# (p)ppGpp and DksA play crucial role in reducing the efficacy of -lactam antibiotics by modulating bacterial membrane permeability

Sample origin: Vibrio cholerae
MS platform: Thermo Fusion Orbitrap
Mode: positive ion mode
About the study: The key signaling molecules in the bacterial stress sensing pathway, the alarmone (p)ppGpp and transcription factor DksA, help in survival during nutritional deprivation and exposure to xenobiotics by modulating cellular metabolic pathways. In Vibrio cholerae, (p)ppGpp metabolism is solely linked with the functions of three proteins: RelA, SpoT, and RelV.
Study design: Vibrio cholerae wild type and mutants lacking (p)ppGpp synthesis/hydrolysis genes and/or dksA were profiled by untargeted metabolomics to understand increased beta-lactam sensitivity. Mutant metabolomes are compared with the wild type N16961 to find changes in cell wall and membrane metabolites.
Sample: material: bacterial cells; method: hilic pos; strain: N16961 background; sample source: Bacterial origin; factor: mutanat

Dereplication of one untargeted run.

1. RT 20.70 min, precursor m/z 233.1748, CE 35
(57.0339 999) = C3H5O+
(59.0495 314) = C3H7O+
(71.9119 54)
(139.0078 63)
(140.8993 58)
Composition C12H25O4+; not identified further.
Ranked candidates: CC=COC(C)COCC(C)OCC(C)O as [M+H]+ (in silico) (0.07); Tetrapropylene glycol, CC(O)COC(C)COC(C)COC(C)CO as [M+H-H2O]+ (0.05); 3-[3-(3-prop-2-enoxypropoxy)propoxy]propan-1-ol, C=CCOCCCOCCCOCCCO as [M+H]+ (0.04); not listed (0.84)

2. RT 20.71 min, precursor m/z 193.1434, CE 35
(58.0275 45)
(59.0495 999) = C3H7O+
(101.0671 41)
(122.0689 60)
(185.8823 50)
Composition C9H21O4+; not identified further.

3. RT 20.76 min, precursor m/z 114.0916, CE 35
(55.0182 10) = C3H3O+ loss of C3H9N
(68.0498 13) = C4H6N+ loss of C2H6O
(69.0703 110) = C5H9+ loss of CH3NO
(71.0493 10) = C4H7O+ loss of C2H5N
(79.0547 112) = C6H7+ loss of H2O + NH3
(86.0966 13) = C5H12N+ loss of CO
(95.0493 9)
(96.0813 79) = C6H10N+ loss of H2O
(97.0652 19) = C6H9O+ loss of NH3
(114.0919 999) = C6H12NO+ (precursor)
Composition C6H12NO+; not identified further.

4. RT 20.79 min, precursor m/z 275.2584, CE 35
(57.0702 324) = C4H9+
(59.0495 999) = C3H7O+
(60.0680 21)
(69.0702 52) = C5H9+
(71.0860 635) = C5H11+
(79.0942 22)
(83.0856 26)
(85.1017 483) = C6H13+
(115.8412 20)
(117.0915 53) = C6H13O2+
(202.2607 23)
Ion C16H35O3+, likely [M+H]+ of C16H34O3; structure open.
Ranked candidates for C16H34O3 [M+H]+: 1-(1-decoxypropan-2-yloxy)propan-2-ol, CCCCCCCCCCOCC(C)OCC(C)O (0.11); CC(C)CCCC(C)CCOCC(C)OCC(C)O (in silico) (0.08); not listed (0.81)

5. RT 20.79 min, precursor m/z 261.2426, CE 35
(57.0703 383) = C4H9+
(59.0495 999) = C3H7O+
(61.8965 39)
(71.0860 280) = C5H11+
(85.1017 243) = C6H13+
(87.9805 47)
(103.0759 303) = C5H11O2+
(112.8962 701)
(121.0863 41) = C5H13O3+
(135.8646 48)
(154.0663 38)
(250.1974 41)
Ion C15H33O3+, likely [M+H]+ of C15H32O3; structure open.
Ranked candidates for C15H32O3 [M+H]+: 1-[2-(2-methoxyethoxy)ethoxy]decane, CCCCCCCCCCOCCOCCOC (0.45); not listed (0.55)

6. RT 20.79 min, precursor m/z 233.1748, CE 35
(51.9704 59)
(56.9008 54)
(57.0339 999) = C3H5O+
(59.0495 305) = C3H7O+
(105.0600 65)
Composition C12H25O4+; not identified further.
Ranked candidates: CC=COC(C)COCC(C)OCC(C)O as [M+H]+ (in silico) (0.07); Tetrapropylene glycol, CC(O)COC(C)COC(C)COC(C)CO as [M+H-H2O]+ (0.05); not listed (0.88)

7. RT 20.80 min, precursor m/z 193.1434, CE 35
(57.0337 58) = C3H5O+
(59.0495 999) = C3H7O+
(67.9581 40)
(97.1192 38)
(122.9199 38)
(123.9882 39)
(159.1022 41) = C8H15O3+ loss of CH6O
Composition C9H21O4+; not identified further.
Ranked candidates for C9H20O4 [M+H]+: 2-[2-(2-hydroxypropoxy)propoxy]propan-1-ol, CC(O)COC(C)COC(C)CO (0.26); CC(CO)OCCCOCCCO (in silico) (0.04); CCOCCC(OCC)OCCO (in silico) (0.03); not listed (0.67)

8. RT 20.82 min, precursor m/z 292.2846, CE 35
(57.0702 309) = C4H9+
(59.0495 999) = C3H7O+
(71.0860 761) = C5H11+
(83.0859 38)
(85.1017 635) = C6H13+
(87.0234 37)
(99.1172 41) = C7H15+
(117.0916 208) = C6H13O2+
(135.1021 101) = C6H15O3+
(141.1641 38)
(176.8755 41)
(213.8739 37)
Ion C16H38NO3+, likely [M+NH4]+ of C16H34O3; structure open.

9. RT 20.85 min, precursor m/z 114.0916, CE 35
(55.0545 20) = C4H7+ loss of C2H5NO
(67.0545 26) = C5H7+ loss of CH5NO
(68.0498 25) = C4H6N+ loss of C2H6O
(69.0703 130) = C5H9+ loss of CH3NO
(70.0656 17) = C4H8N+ loss of C2H4O
(72.0810 13) = C4H10N+ loss of C2H2O
(79.0547 146) = C6H7+ loss of H2O + NH3
(86.0967 19) = C5H12N+ loss of CO
(95.0496 18)
(96.0813 100) = C6H10N+ loss of H2O
(97.0651 30) = C6H9O+ loss of NH3
(111.9726 12)
(114.0919 999) = C6H12NO+ (precursor)
Composition C6H12NO+; not identified further.

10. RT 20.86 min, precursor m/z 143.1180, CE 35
(57.0709 281) = C4H9+ loss of C3H6N2O
(60.8871 286)
(60.9506 323)
(125.1074 684) = C7H13N2+ loss of H2O
(143.1183 999) = C7H15N2O+ (precursor)
Composition C7H15N2O+; not identified further.
Ranked candidates for C7H14N2O [M+H]+: 4-tert-butyl-2,3-dihydro-1H-imidazol-2-ol, CC(C)(C)C1=CNC(O)N1 (0.28); not listed (0.72)

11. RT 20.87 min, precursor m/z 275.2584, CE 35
(57.0703 316) = C4H9+
(59.0495 999) = C3H7O+
(69.0702 40)
(71.0859 684) = C5H11+
(83.0859 36)
(85.1016 482) = C6H13+
(97.1014 26)
(117.0914 63) = C6H13O2+
(147.9285 22)
(152.1066 20)
(181.8777 22)
(201.0067 24)
Ion C16H35O3+, likely [M+H]+ of C16H34O3; structure open.
Ranked candidates for C16H34O3 [M+H]+: 1-(1-decoxypropan-2-yloxy)propan-2-ol, CCCCCCCCCCOCC(C)OCC(C)O (0.11); CC(C)CCCC(C)CCOCC(C)OCC(C)O (in silico) (0.08); not listed (0.81)

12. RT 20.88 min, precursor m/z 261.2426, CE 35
(52.9230 44)
(52.9571 39)
(57.0702 386) = C4H9+
(59.0495 999) = C3H7O+
(71.0860 272) = C5H11+
(85.1017 238) = C6H13+
(103.0758 318) = C5H11O2+
(112.8962 739)
(125.0245 41)
(126.1416 39)
(228.2520 42)
(241.9581 50)
Ion C15H33O3+, likely [M+H]+ of C15H32O3; structure open.
Ranked candidates for C15H32O3 [M+H]+: 1-[2-(2-methoxyethoxy)ethoxy]decane, CCCCCCCCCCOCCOCCOC (0.45); not listed (0.55)

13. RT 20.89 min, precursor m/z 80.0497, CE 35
(53.0389 74) = C4H5+ loss of HCN
(72.0276 12)
(78.0228 11)
(80.0499 999) = C5H6N+ (precursor)
Composition C5H6N+; not identified further.

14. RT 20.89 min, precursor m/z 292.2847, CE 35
(57.0337 22)
(57.0702 460) = C4H9+
(59.0495 999) = C3H7O+
(69.0702 32)
(71.0860 458) = C5H11+
(85.1016 384) = C6H13+
(114.8935 31)
(117.0916 127) = C6H13O2+
(135.1018 68) = C6H15O3+
Ion C16H38NO3+, likely [M+NH4]+ of C16H34O3; structure open.

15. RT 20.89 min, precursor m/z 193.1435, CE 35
(57.0338 69) = C3H5O+
(59.0495 999) = C3H7O+
(63.9778 42)
(114.1482 50)
Composition C9H21O4+; not identified further.
Ranked candidates for C9H20O4 [M+H]+: 2-[2-(2-hydroxypropoxy)propoxy]propan-1-ol, CC(O)COC(C)COC(C)CO (0.30); CC(CO)OCCCOCCCO (in silico) (0.03); not listed (0.67)

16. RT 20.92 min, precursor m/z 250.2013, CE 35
(57.0339 999) = C3H5O+
(59.0495 400) = C3H7O+
(63.0722 68)
(69.0699 60) = C5H9+
(99.0807 79) = C6H11O+
(113.8756 64)
(115.0757 85) = C6H11O2+
(157.1226 65) = C9H17O2+ loss of C3H11NO2
(176.8758 136)
Tentative composition C12H28NO4+.

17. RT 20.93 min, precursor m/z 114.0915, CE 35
(55.0544 18) = C4H7+ loss of C2H5NO
(67.0545 21) = C5H7+ loss of CH5NO
(68.0497 17) = C4H6N+ loss of C2H6O
(69.0703 143) = C5H9+ loss of CH3NO
(71.0858 12) = C5H11+ loss of HNCO
(72.0812 9) = C4H10N+ loss of C2H2O
(79.0547 122) = C6H7+ loss of H2O + NH3
(81.0575 10)
(88.0520 10)
(89.8977 8)
(95.0494 13)
(96.0813 82) = C6H10N+ loss of H2O
(97.0650 31) = C6H9O+ loss of NH3
(114.0919 999) = C6H12NO+ (precursor)
Composition C6H12NO+; not identified further.

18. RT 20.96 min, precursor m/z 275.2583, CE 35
(57.0703 366) = C4H9+
(59.0495 999) = C3H7O+
(63.9834 27)
(69.0703 42) = C5H9+
(71.0860 673) = C5H11+
(83.0860 29)
(85.1016 489) = C6H13+
(97.1015 32)
(114.8937 37)
(117.0913 60) = C6H13O2+
(119.8798 20)
(123.0135 24)
(177.9915 21)
(193.9852 24)
Ion C16H35O3+, likely [M+H]+ of C16H34O3; structure open.
Ranked candidates for C16H34O3 [M+H]+: 1-(1-decoxypropan-2-yloxy)propan-2-ol, CCCCCCCCCCOCC(C)OCC(C)O (0.11); CC(C)CCCC(C)CCOCC(C)OCC(C)O (in silico) (0.08); not listed (0.81)

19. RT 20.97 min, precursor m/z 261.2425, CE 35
(57.0703 377) = C4H9+
(59.0495 999) = C3H7O+
(59.9037 37)
(71.0860 291) = C5H11+
(73.0406 38)
(83.0859 47) = C6H11+
(85.1015 154) = C6H13+
(103.0758 321) = C5H11O2+
(112.8962 703)
(115.9966 37)
(159.9639 35)
(167.1258 41)
(169.9485 40)
Ion C15H33O3+, likely [M+H]+ of C15H32O3; structure open. Class: Organooxygen compounds.
Ranked candidates for C15H32O3 [M+H]+: 1-[2-(2-methoxyethoxy)ethoxy]decane, CCCCCCCCCCOCCOCCOC (0.45); not listed (0.55)

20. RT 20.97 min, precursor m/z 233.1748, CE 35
(57.0338 999) = C3H5O+
(59.0495 300) = C3H7O+
(63.0555 64)
(76.9038 60)
(83.0471 56)
(156.9309 74)
(196.9109 58)
(197.7719 58)
Composition C12H25O4+; not identified further.

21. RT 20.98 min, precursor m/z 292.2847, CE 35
(57.0702 477) = C4H9+
(59.0495 999) = C3H7O+
(69.9255 23)
(71.0859 528) = C5H11+
(83.0858 25)
(85.1016 412) = C6H13+
(99.1171 33)
(114.8933 48)
(117.0916 102) = C6H13O2+
(135.1021 69) = C6H15O3+
(139.1303 21)
(215.9579 22)
(225.8325 21)
(265.8527 24)
Ion C16H38NO3+, likely [M+NH4]+ of C16H34O3; structure open.

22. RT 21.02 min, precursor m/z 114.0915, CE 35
(55.0015 9)
(67.0545 21) = C5H7+ loss of CH5NO
(68.0497 13) = C4H6N+ loss of C2H6O
(69.0703 93) = C5H9+ loss of CH3NO
(72.0810 12) = C4H10N+ loss of C2H2O
(75.9293 8)
(79.0547 114) = C6H7+ loss of H2O + NH3
(95.0495 18)
(96.0812 64) = C6H10N+ loss of H2O
(97.0652 24) = C6H9O+ loss of NH3
(114.0918 999) = C6H12NO+ (precursor)
Composition C6H12NO+; not identified further.

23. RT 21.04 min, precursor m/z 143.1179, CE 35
(59.0607 278) = C2H7N2+ loss of C5H8O
(60.0702 152)
(71.0607 170) = C3H7N2+ loss of C4H8O
(74.0629 157)
(100.0879 160)
(102.9992 160)
(125.1076 254) = C7H13N2+ loss of H2O
(143.1185 999) = C7H15N2O+ (precursor)
Composition C7H15N2O+; not identified further.

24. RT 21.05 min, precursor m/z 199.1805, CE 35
(52.0806 123)
(55.0545 172) = C4H7+
(74.0969 999) = C4H12N+
(83.0859 151) = C6H11+
(100.0760 244) = C5H10NO+ loss of C6H13N
(116.9722 247)
(125.8281 136)
(151.9207 144)
(199.1815 356) = C11H23N2O+ (precursor)
Ion C11H23N2O+, likely [M+H]+ of C11H22N2O; structure open. Class: Organic carbonic acids and derivatives.
Ranked candidates for C11H22N2O [M+H]+: 3-cyclohexyl-1,1-diethylurea, CCN(CC)C(=O)NC1CCCCC1 (0.20); not listed (0.80)

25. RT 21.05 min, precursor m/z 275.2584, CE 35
(57.0702 357) = C4H9+
(59.0495 999) = C3H7O+
(69.0701 53) = C5H9+
(71.0859 637) = C5H11+
(83.0857 36)
(85.1016 529) = C6H13+
(117.0914 64) = C6H13O2+
(137.0266 23)
(140.0730 23)
(185.9669 21)
(237.8218 24)
Ion C16H35O3+, likely [M+H]+ of C16H34O3; structure open.
Ranked candidates for C16H34O3 [M+H]+: 1-(1-decoxypropan-2-yloxy)propan-2-ol, CCCCCCCCCCOCC(C)OCC(C)O (0.11); CC(C)CCCC(C)CCOCC(C)OCC(C)O (in silico) (0.08); not listed (0.81)

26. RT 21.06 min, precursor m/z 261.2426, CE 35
(57.0703 561) = C4H9+
(59.0495 999) = C3H7O+
(61.9030 45)
(71.0859 334) = C5H11+
(85.1014 165) = C6H13+
(103.0759 360) = C5H11O2+
(112.8963 980)
(130.9512 55)
(180.1201 57)
(203.0973 53)
Ion C15H33O3+, likely [M+H]+ of C15H32O3; structure open.
Ranked candidates for C15H32O3 [M+H]+: 1-[2-(2-methoxyethoxy)ethoxy]decane, CCCCCCCCCCOCCOCCOC (0.45); not listed (0.55)

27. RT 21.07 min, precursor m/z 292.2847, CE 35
(57.0337 37)
(57.0703 410) = C4H9+
(59.0495 999) = C3H7O+
(67.9141 26)
(69.0702 34)
(71.0860 432) = C5H11+
(85.1017 401) = C6H13+
(88.0724 20)
(114.8932 30)
(117.0916 145) = C6H13O2+
(135.1021 67) = C6H15O3+
(262.9272 22)
Ion C16H38NO3+, likely [M+NH4]+ of C16H34O3; structure open.

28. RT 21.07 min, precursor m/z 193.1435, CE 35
(57.0337 47) = C3H5O+
(59.0495 999) = C3H7O+
(68.9700 44)
(99.9735 54)
(101.9415 43)
(149.8201 47)
Ion C9H21O4+, likely [M+H]+ of C9H20O4; structure open. Class: Organooxygen compounds.
Ranked candidates for C9H20O4 [M+H]+: 2-[2-(2-hydroxypropoxy)propoxy]propan-1-ol, CC(O)COC(C)COC(C)CO (0.19); 1-[2-(2-hydroxypropoxy)propoxy]propan-2-ol, CC(O)COCC(C)OCC(C)O (0.10); 3-[3-(3-hydroxypropoxy)propoxy]propan-1-ol, OCCCOCCCOCCCO (0.07); not listed (0.64)

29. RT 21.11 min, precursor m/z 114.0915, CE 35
(55.0181 11) = C3H3O+ loss of C3H9N
(55.0545 14) = C4H7+ loss of C2H5NO
(57.0813 8)
(67.0545 19) = C5H7+ loss of CH5NO
(68.0498 13) = C4H6N+ loss of C2H6O
(69.0703 108) = C5H9+ loss of CH3NO
(71.0858 11) = C5H11+ loss of HNCO
(72.0810 20) = C4H10N+ loss of C2H2O
(79.0547 121) = C6H7+ loss of H2O + NH3
(95.0495 25)
(96.0812 80) = C6H10N+ loss of H2O
(97.0651 22) = C6H9O+ loss of NH3
(114.0919 999) = C6H12NO+ (precursor)
Composition C6H12NO+; not identified further.
